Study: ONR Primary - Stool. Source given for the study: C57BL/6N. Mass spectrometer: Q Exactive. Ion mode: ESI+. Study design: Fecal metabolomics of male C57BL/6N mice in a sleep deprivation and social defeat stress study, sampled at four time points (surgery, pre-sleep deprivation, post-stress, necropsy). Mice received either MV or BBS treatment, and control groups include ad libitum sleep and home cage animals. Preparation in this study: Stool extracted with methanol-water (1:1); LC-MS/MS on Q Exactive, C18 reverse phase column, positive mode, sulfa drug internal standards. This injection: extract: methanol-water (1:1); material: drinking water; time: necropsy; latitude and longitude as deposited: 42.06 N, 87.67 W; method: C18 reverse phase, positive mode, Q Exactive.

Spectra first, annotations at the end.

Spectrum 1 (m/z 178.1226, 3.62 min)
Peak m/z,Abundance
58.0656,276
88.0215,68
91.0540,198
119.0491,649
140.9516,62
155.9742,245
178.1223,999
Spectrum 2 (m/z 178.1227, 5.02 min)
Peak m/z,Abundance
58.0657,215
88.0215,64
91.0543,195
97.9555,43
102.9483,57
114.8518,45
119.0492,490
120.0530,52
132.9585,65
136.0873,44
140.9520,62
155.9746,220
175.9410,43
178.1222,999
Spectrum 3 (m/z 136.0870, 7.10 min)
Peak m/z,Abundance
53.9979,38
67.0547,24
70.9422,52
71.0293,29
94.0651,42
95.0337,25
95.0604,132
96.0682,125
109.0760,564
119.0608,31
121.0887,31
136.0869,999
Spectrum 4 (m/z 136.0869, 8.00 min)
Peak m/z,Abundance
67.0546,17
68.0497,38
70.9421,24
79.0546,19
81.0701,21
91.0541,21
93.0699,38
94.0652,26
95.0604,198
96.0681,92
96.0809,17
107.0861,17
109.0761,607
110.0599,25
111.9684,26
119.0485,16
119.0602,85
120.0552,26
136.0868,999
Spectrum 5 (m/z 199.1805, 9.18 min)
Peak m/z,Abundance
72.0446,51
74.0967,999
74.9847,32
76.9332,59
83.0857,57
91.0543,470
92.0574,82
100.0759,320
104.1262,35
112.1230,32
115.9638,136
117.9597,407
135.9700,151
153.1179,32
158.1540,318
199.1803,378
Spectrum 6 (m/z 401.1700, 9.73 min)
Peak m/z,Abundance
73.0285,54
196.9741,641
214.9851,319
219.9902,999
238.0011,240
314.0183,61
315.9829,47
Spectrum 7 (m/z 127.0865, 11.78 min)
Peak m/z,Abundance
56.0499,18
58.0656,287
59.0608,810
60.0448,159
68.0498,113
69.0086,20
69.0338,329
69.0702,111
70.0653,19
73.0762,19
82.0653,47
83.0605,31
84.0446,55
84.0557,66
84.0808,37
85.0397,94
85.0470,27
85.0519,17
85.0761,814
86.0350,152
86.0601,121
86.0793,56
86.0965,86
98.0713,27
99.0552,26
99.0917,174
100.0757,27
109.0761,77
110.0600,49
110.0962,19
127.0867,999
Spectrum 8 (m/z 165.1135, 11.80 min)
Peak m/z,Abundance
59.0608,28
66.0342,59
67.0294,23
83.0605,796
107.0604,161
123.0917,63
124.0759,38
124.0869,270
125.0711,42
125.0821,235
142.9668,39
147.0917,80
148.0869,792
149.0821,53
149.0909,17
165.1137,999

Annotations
1 (178.1226): Composition C11H16NO+; not identified further.
Candidates for C11H16NO [M]+, with the chance of each: trimethyl(phenacyl)azanium, C[N+](C)(C)CC(=O)c1ccccc1 (0.23); (3-formylphenyl)methyl-trimethylazanium, C[N+](C)(C)Cc1cccc(C=O)c1 (0.18); (2-formylphenyl)methyl-trimethylazanium, C[N+](C)(C)Cc1ccccc1C=O (0.17); (4-formylphenyl)methyl-trimethylazanium, C[N+](C)(C)Cc1ccc(C=O)cc1 (0.04); not listed (0.38)
Peaks: m/z 58.0656 C3H8N+ (C8H8O lost); m/z 91.0540 C7H7+ (C4H9NO lost); m/z 119.0491 C8H7O+ (C3H9N lost); m/z 178.1223 C11H16NO+ (precursor)
2 (178.1227): Composition C11H16NO+; not identified further.
Candidates for C11H16NO [M]+, with the chance of each: trimethyl(phenacyl)azanium, C[N+](C)(C)CC(=O)c1ccccc1 (0.23); (3-formylphenyl)methyl-trimethylazanium, C[N+](C)(C)Cc1cccc(C=O)c1 (0.18); (2-formylphenyl)methyl-trimethylazanium, C[N+](C)(C)Cc1ccccc1C=O (0.17); (4-formylphenyl)methyl-trimethylazanium, C[N+](C)(C)Cc1ccc(C=O)cc1 (0.04); not listed (0.38)
Peaks: m/z 58.0657 C3H8N+ (C8H8O lost); m/z 91.0543 C7H7+ (C4H9NO lost); m/z 119.0492 C8H7O+ (C3H9N lost); m/z 178.1222 C11H16NO+ (precursor)
3 (136.0870): Composition C7H10N3+; not identified further.
Peaks: m/z 67.0547 C5H7+ (C2H3N3 lost); m/z 94.0651 C6H8N+ (CH2N2 lost); m/z 95.0604 C5H7N2+ (C2H3N lost); m/z 109.0760 C6H9N2+ (HCN lost); m/z 119.0608 C7H7N2+ (NH3 lost); m/z 136.0869 C7H10N3+ (precursor)
4 (136.0869): Composition C7H10N3+; not identified further.
Peaks: m/z 68.0497 C4H6N+ (C3H4N2 lost); m/z 94.0652 C6H8N+ (CH2N2 lost); m/z 95.0604 C5H7N2+ (C2H3N lost); m/z 109.0761 C6H9N2+ (HCN lost); m/z 119.0602 C7H7N2+ (NH3 lost); m/z 120.0552 C6H6N3+ (CH4 lost); m/z 136.0868 C7H10N3+ (precursor)
5 (199.1805): Composition C11H23N2O+; not identified further.
Peaks: m/z 72.0446 C3H6NO+ (C8H17N lost); m/z 74.0967 C4H12N+ (C7H11NO lost); m/z 83.0857 C6H11+ (C5H12N2O lost); m/z 91.0543 C7H7+ (C4H16N2O lost); m/z 100.0759 C5H10NO+ (C6H13N lost); m/z 158.1540 C9H20NO+ (C2H3N lost); m/z 199.1803 C11H23N2O+ (precursor)
6 (401.1700): Unknown.
7 (127.0865): Composition C6H11N2O+; not identified further.
Peaks: m/z 58.0656 C3H8N+ (C3H3NO lost); m/z 59.0608 C2H7N2+ (C4H4O lost); m/z 60.0448 C2H6NO+ (C4H5N lost); m/z 68.0498 C4H6N+ (C2H5NO lost); m/z 69.0338 C4H5O+ (C2H6N2 lost); m/z 69.0702 C5H9+ (CH2N2O lost); m/z 82.0653 C5H8N+ (CH3NO lost); m/z 84.0446 C4H6NO+ (C2H5N lost); m/z 84.0808 C5H10N+ (HNCO lost); m/z 85.0397 C3H5N2O+ (C3H6 lost); m/z 85.0761 C4H9N2+ (C2H2O lost); m/z 86.0601 C4H8NO+ (C2H3N lost); m/z 99.0917 C5H11N2+ (CO lost); m/z 109.0761 C6H9N2+ (H2O lost); m/z 110.0600 C6H8NO+ (NH3 lost); m/z 127.0867 C6H11N2O+ (precursor)
8 (165.1135): Composition C8H13N4+; not identified further.
Peaks: m/z 66.0342 C4H4N+ (C4H9N3 lost); m/z 83.0605 C4H7N2+ (C4H6N2 lost); m/z 107.0604 C6H7N2+ (C2H6N2 lost); m/z 123.0917 C7H11N2+ (CH2N2 lost); m/z 124.0869 C6H10N3+ (C2H3N lost); m/z 125.0821 C5H9N4+ (C3H4 lost); m/z 148.0869 C8H10N3+ (NH3 lost); m/z 149.0821 C7H9N4+ (CH4 lost); m/z 165.1137 C8H13N4+ (precursor)
